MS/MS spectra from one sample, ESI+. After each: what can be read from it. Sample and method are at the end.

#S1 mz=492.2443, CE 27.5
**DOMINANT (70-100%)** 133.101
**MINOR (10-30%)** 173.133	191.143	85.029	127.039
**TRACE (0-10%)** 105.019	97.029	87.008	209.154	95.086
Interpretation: C22H38NO11+; most likely C22H34O11 as [M+NH4]+. No structure assigned.
Annotated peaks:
209.154 C13H21O2+
191.143 C13H19O+
173.133 C13H17+
133.101 C10H13+
127.039 C6H7O3+
105.019 C3H5O4+
97.029 C5H5O2+
95.086 C7H11+
87.008 C3H3O3+
85.029 C4H5O2+

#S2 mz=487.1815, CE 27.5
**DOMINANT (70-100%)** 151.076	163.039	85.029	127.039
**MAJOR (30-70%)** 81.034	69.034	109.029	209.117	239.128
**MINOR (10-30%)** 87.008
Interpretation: Ion formula probably C22H31O12+.
Annotated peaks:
239.128 C13H19O4+
209.117 C12H17O3+
163.039 C9H7O3+
151.076 C9H11O2+
127.039 C6H7O3+
109.029 C6H5O2+
87.008 C3H3O3+
85.029 C4H5O2+
81.034 C5H5O+
69.034 C4H5O+

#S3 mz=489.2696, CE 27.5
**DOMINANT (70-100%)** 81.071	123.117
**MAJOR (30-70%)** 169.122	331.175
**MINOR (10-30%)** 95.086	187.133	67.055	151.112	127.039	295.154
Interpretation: Ion formula C24H41O10+; adduct and structure open.
Annotated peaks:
331.175 C16H27O7+
295.154 C16H23O5+
187.133 C10H19O3+
169.122 C10H17O2+
151.112 C10H15O+
127.039 C6H7O3+
123.117 C9H15+
95.086 C7H11+
81.071 C6H9+
67.055 C5H7+

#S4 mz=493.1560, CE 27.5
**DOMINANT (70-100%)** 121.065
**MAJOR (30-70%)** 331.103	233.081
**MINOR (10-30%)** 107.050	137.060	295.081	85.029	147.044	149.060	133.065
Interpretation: Ion formula probably C20H29O14+.
Annotated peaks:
331.103 C14H19O9+
295.081 C14H15O7+
233.081 C13H13O4+
149.060 C9H9O2+
147.044 C9H7O2+
137.060 C8H9O2+
133.065 C9H9O+
121.065 C8H9O+
107.050 C7H7O+
85.029 C4H5O2+

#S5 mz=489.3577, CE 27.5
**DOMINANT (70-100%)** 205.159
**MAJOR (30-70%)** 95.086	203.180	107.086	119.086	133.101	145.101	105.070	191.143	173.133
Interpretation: Ion formula C30H49O5+; adduct and structure open.
Annotated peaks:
205.159 C14H21O+
203.180 C15H23+
191.143 C13H19O+
173.133 C13H17+
145.101 C11H13+
133.101 C10H13+
119.086 C9H11+
107.086 C8H11+
105.070 C8H9+
95.086 C7H11+

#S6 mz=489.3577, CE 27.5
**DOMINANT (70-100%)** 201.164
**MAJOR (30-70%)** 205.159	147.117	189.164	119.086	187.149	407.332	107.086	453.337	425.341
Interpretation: euscaphic acid, CC1CCC2(C(=O)O)CCC3(C)C(=CCC4C5(C)CC(O)C(O)C(C)(C)C5CCC43C)C2C1(C)O or a close isomer (C30H48O5, [M+H]+).
Annotated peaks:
453.337 C30H45O3+ (loss of 2 H2O)
425.341 C29H45O2+ (loss of CH2O2 + H2O)
407.332 C29H43O+ (loss of CH6O4)
205.159 C14H21O+
201.164 C15H21+
189.164 C14H21+
187.149 C14H19+
147.117 C11H15+
119.086 C9H11+
107.086 C8H11+
Possible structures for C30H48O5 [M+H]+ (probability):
euscaphic acid, CC1CCC2(C(=O)O)CCC3(C)C(=CCC4C5(C)CC(O)C(O)C(C)(C)C5CCC43C)C2C1(C)O 49%
arjunic acid, CC1(C)CCC2(C(=O)O)CCC3(C)C(=CCC4C5(C)CC(O)C(O)C(C)(C)C5CCC43C)C2C1O 7%
CC(C(=O)O)C1(O)CCC2C3=CCC4C5(C)CC(O)C(O)C(C)(C)C5CCC4(C)C3(C)CCC21C 4%
CC1(C)CCC2(C(=O)O)CCC3(C)C(=CCC4C5(C)CC(O)C(O)C(C)(C)C5CCC43C)C2(O)C1 4%
other 36%

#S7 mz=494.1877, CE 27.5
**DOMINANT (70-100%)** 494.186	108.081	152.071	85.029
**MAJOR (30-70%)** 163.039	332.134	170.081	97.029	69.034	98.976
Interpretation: Ion formula C20H32NO13+; adduct and structure open.
Annotated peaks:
494.186 C20H32NO13+ precursor
332.134 C14H22NO8+
170.081 C8H12NO3+
163.039 C9H7O3+
152.071 C8H10NO2+
108.081 C7H10N+
97.029 C5H5O2+
85.029 C4H5O2+
69.034 C4H5O+

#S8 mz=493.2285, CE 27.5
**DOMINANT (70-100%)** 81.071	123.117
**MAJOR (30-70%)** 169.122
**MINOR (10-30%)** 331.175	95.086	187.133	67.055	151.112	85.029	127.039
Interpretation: Ion formula C22H37O12+; adduct and structure open.
Annotated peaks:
187.133 C10H19O3+
169.122 C10H17O2+
151.112 C10H15O+
127.039 C6H7O3+
123.117 C9H15+
95.086 C7H11+
85.029 C4H5O2+
81.071 C6H9+
67.055 C5H7+

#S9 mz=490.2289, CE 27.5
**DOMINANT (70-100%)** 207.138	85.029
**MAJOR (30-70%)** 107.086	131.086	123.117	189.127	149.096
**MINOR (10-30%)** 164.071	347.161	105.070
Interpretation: Ion formula C22H36NO11+; adduct and structure open.
Annotated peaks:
207.138 C13H19O2+
189.127 C13H17O+
164.071 C9H10NO2+
149.096 C10H13O+
131.086 C10H11+
123.117 C9H15+
107.086 C8H11+
105.070 C8H9+
85.029 C4H5O2+

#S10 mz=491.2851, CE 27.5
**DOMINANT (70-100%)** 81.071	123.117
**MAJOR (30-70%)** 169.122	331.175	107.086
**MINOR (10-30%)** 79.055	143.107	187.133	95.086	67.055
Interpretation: Ion formula C24H43O10+; adduct and structure open.
Annotated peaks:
331.175 C16H27O7+
187.133 C10H19O3+
169.122 C10H17O2+
143.107 C8H15O2+
123.117 C9H15+
107.086 C8H11+
95.086 C7H11+
81.071 C6H9+
79.055 C6H7+
67.055 C5H7+

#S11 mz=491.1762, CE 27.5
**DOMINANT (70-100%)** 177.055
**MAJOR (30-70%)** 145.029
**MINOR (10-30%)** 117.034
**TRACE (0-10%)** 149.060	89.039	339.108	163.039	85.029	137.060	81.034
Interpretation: Ion formula C21H31O13+; adduct and structure open. Class: Fatty Acyls.
Annotated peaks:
339.108 C16H19O8+
177.055 C10H9O3+
149.060 C9H9O2+
145.029 C9H5O2+
117.034 C8H5O+
89.039 C7H5+

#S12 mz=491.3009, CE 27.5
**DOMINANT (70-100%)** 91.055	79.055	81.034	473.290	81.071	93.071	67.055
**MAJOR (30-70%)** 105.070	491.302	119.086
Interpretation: Ion formula C28H43O7+; adduct and structure open.
Annotated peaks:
491.302 C28H43O7+ precursor
473.290 C28H41O6+ (loss of H2O)
119.086 C9H11+
105.070 C8H9+
93.071 C7H9+
91.055 C7H7+
81.071 C6H9+
81.034 C5H5O+
79.055 C6H7+
67.055 C5H7+

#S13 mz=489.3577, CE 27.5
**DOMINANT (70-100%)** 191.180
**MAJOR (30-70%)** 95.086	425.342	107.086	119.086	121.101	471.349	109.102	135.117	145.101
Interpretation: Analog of Platanic acid (CC(=O)C1CCC2(C(=O)O)CCC3(C)C(CCC4C5(C)CCC(O)C(C)(C)C5CCC43C)C12); mass difference +30.0106, +CH2O. So [M+H]+ of C30H48O5. The link is tentative.
Annotated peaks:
471.349 C30H47O4+ (loss of H2O)
425.342 C29H45O2+ (loss of CH2O2 + H2O)
191.180 C14H23+
145.101 C11H13+
135.117 C10H15+
121.101 C9H13+
119.086 C9H11+
109.102 C8H13+
107.086 C8H11+
95.086 C7H11+

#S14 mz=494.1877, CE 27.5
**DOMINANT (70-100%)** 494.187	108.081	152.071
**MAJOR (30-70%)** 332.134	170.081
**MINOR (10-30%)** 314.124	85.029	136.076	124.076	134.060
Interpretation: Ion formula C20H32NO13+; adduct and structure open.
Annotated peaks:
494.187 C20H32NO13+ precursor
332.134 C14H22NO8+
314.124 C14H20NO7+
170.081 C8H12NO3+
152.071 C8H10NO2+
136.076 C8H10NO+
134.060 C8H8NO+
124.076 C7H10NO+
108.081 C7H10N+
85.029 C4H5O2+

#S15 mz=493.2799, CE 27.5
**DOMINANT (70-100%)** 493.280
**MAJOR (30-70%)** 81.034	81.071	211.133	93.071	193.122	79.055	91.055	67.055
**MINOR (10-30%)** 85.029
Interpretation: Ion formula probably C27H41O8+.
Annotated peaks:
493.280 C27H41O8+ precursor
211.133 C12H19O3+
193.122 C12H17O2+
93.071 C7H9+
91.055 C7H7+
85.029 C4H5O2+
81.071 C6H9+
81.034 C5H5O+
79.055 C6H7+
67.055 C5H7+

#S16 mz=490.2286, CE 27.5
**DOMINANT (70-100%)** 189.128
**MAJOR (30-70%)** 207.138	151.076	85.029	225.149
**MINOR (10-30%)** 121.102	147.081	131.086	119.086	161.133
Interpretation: C22H36NO11+; most likely C22H32O11 as [M+NH4]+. No structure assigned.
Annotated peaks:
225.149 C13H21O3+
207.138 C13H19O2+
189.128 C13H17O+
161.133 C12H17+
151.076 C9H11O2+
147.081 C10H11O+
131.086 C10H11+
121.102 C9H13+
119.086 C9H11+
85.029 C4H5O2+

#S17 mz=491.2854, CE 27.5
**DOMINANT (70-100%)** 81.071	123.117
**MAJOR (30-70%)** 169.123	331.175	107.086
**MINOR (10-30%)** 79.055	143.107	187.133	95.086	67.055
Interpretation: Ion formula C24H43O10+; adduct and structure open.
Annotated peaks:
331.175 C16H27O7+
187.133 C10H19O3+
169.123 C10H17O2+
143.107 C8H15O2+
123.117 C9H15+
107.086 C8H11+
95.086 C7H11+
81.071 C6H9+
79.055 C6H7+
67.055 C5H7+

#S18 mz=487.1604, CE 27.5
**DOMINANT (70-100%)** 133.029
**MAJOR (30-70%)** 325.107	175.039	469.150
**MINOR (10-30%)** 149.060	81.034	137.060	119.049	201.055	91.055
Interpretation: Ion formula probably C25H27O10+.
Annotated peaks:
469.150 C25H25O9+ (loss of H2O)
325.107 C19H17O5+
201.055 C12H9O3+
175.039 C10H7O3+
149.060 C9H9O2+
137.060 C8H9O2+
133.029 C8H5O2+
119.049 C8H7O+
91.055 C7H7+
81.034 C5H5O+

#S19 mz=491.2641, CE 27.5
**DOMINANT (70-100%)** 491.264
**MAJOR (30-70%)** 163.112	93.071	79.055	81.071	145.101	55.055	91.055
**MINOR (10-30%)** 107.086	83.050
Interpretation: Ion C27H39O8+; neutral C27H38O8, RDBE 9; structure open.
Annotated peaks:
491.264 C27H39O8+ precursor
163.112 C11H15O+
145.101 C11H13+
107.086 C8H11+
93.071 C7H9+
91.055 C7H7+
83.050 C5H7O+
81.071 C6H9+
79.055 C6H7+
55.055 C4H7+

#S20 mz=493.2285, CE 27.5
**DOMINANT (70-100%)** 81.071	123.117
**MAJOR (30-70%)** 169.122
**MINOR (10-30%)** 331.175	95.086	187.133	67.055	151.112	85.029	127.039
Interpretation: Ion formula C22H37O12+; adduct and structure open.
Annotated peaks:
187.133 C10H19O3+
169.122 C10H17O2+
151.112 C10H15O+
127.039 C6H7O3+
123.117 C9H15+
95.086 C7H11+
85.029 C4H5O2+
81.071 C6H9+
67.055 C5H7+

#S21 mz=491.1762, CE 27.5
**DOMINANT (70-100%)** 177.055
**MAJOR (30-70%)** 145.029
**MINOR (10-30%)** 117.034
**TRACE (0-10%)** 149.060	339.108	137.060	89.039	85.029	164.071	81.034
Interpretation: Ion formula C21H31O13+; adduct and structure open.
Annotated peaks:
339.108 C16H19O8+
177.055 C10H9O3+
149.060 C9H9O2+
145.029 C9H5O2+
137.060 C8H9O2+
117.034 C8H5O+
89.039 C7H5+

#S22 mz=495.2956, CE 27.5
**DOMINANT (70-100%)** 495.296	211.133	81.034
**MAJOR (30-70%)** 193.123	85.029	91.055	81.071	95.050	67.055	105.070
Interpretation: Ion formula probably C27H43O8+.
Annotated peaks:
495.296 C27H43O8+ precursor
211.133 C12H19O3+
193.123 C12H17O2+
105.070 C8H9+
95.050 C6H7O+
91.055 C7H7+
85.029 C4H5O2+
81.071 C6H9+
81.034 C5H5O+
67.055 C5H7+

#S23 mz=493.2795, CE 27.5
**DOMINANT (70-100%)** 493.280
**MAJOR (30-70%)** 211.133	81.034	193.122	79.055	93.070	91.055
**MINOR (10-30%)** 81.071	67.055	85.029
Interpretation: Ion formula probably C27H41O8+.
Annotated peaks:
493.280 C27H41O8+ precursor
211.133 C12H19O3+
193.122 C12H17O2+
93.070 C7H9+
91.055 C7H7+
85.029 C4H5O2+
81.071 C6H9+
81.034 C5H5O+
79.055 C6H7+
67.055 C5H7+

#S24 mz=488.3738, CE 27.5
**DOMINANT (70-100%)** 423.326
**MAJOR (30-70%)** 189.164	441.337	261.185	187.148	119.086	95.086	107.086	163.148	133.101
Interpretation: Ion formula C30H50NO4+; adduct and structure open.
Annotated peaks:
441.337 C29H45O3+ (loss of CH5NO)
423.326 C29H43O2+ (loss of CH7NO2)
261.185 C17H25O2+
189.164 C14H21+
187.148 C14H19+
163.148 C12H19+
133.101 C10H13+
119.086 C9H11+
107.086 C8H11+
95.086 C7H11+

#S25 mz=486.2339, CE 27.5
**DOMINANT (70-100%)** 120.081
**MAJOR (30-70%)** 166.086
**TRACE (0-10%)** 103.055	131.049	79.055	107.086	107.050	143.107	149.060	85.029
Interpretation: The ion is best explained as C23H36NO10+.
Annotated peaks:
166.086 C9H12NO2+
103.055 C8H7+

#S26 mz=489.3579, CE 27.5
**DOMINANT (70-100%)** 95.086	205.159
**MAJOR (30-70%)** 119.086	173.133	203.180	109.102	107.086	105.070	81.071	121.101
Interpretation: Ion formula C30H49O5+; adduct and structure open.
Annotated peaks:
205.159 C14H21O+
203.180 C15H23+
173.133 C13H17+
121.101 C9H13+
119.086 C9H11+
109.102 C8H13+
107.086 C8H11+
105.070 C8H9+
95.086 C7H11+
81.071 C6H9+

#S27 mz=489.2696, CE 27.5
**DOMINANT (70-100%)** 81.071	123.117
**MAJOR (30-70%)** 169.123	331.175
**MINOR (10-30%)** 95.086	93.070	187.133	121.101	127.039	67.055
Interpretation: Ion formula C24H41O10+; adduct and structure open.
Annotated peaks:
331.175 C16H27O7+
187.133 C10H19O3+
169.123 C10H17O2+
127.039 C6H7O3+
123.117 C9H15+
121.101 C9H13+
95.086 C7H11+
93.070 C7H9+
81.071 C6H9+
67.055 C5H7+

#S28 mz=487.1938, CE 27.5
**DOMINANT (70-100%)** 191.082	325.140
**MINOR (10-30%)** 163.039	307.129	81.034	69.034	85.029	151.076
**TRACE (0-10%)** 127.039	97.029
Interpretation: Ion formula C21H31N2O11+; adduct and structure open.
Annotated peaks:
325.140 C15H21N2O6+
307.129 C15H19N2O5+
191.082 C10H11N2O2+
163.039 C9H7O3+
151.076 C9H11O2+
127.039 C6H7O3+
97.029 C5H5O2+
85.029 C4H5O2+
81.034 C5H5O+
69.034 C4H5O+

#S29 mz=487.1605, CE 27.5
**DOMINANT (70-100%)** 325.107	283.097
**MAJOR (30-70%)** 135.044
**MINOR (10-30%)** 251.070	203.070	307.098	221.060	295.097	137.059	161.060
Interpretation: Ion formula probably C25H27O10+.
Annotated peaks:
325.107 C19H17O5+
307.098 C19H15O4+
295.097 C18H15O4+
283.097 C17H15O4+
251.070 C16H11O3+
221.060 C15H9O2+
203.070 C12H11O3+
161.060 C10H9O2+
137.059 C8H9O2+
135.044 C8H7O2+

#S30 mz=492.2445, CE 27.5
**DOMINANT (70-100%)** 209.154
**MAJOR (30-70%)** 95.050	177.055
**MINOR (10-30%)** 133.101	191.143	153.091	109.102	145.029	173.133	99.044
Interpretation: C22H38NO11+; most likely C22H34O11 as [M+NH4]+. No structure assigned.
Annotated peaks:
209.154 C13H21O2+
191.143 C13H19O+
177.055 C10H9O3+
173.133 C13H17+
153.091 C9H13O2+
145.029 C9H5O2+
133.101 C10H13+
109.102 C8H13+
99.044 C5H7O2+
95.050 C6H7O+

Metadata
Study organism: Forsythia viridissima
Instrument: Q Exactive
Dataset: Reference metabolome of Forsythia viridissima, several tissues, redundant spectra removed
